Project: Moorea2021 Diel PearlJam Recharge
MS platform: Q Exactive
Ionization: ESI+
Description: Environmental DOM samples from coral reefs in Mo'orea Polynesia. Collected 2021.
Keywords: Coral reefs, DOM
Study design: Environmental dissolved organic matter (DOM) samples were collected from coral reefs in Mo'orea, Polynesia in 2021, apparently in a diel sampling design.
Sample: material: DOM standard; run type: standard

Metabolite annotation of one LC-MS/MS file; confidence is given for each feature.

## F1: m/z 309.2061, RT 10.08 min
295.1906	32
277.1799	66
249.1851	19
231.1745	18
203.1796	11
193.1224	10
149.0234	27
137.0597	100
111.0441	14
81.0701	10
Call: Ion formula C18H29O4+; adduct and structure open.
Fragment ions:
- 295.1906 C17H27O4+ loss of CH2
- 277.1799 C17H25O3+ loss of CH4O
- 249.1851 C16H25O2+ loss of C2H4O2
- 231.1745 C16H23O+ loss of C2H6O3
- 203.1796 C15H23+ loss of C3H6O4
- 193.1224 C12H17O2+ loss of C6H12O2
- 149.0234 C8H5O3+ loss of C10H24O
- 137.0597 C8H9O2+ loss of C10H20O2
- 111.0441 C6H7O2+ loss of C12H22O2
- 81.0701 C6H9+

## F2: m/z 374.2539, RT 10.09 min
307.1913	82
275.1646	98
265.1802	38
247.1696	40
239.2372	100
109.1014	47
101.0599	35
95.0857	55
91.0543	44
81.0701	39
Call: Likely formula C19H32O6 ([M+NH4]+, ion C19H36NO6+).
Fragment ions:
- 307.1913 C18H27O4+ loss of CH9NO2
- 275.1646 C17H23O3+ loss of C2H13NO3
- 265.1802 C16H25O3+ loss of C3H11NO3
- 247.1696 C16H23O2+ loss of C3H13NO4
- 239.2372 C16H31O+ loss of C3H5NO5
- 109.1014 C8H13+
- 101.0599 C5H9O2+
- 95.0857 C7H11+
- 91.0543 C7H7+
- 81.0701 C6H9+

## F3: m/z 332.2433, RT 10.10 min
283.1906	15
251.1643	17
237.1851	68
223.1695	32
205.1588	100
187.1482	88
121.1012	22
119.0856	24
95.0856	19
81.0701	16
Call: Ion formula C17H34NO5+; adduct and structure open.
Fragment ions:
- 283.1906 C16H27O4+ loss of CH7NO
- 251.1643 C15H23O3+ loss of C2H11NO2
- 237.1851 C15H25O2+ loss of C2H9NO3
- 223.1695 C14H23O2+ loss of C3H11NO3
- 205.1588 C14H21O+ loss of C3H13NO4
- 187.1482 C14H19+ loss of C3H15NO5
- 121.1012 C9H13+
- 119.0856 C9H11+
- 95.0856 C7H11+
- 81.0701 C6H9+
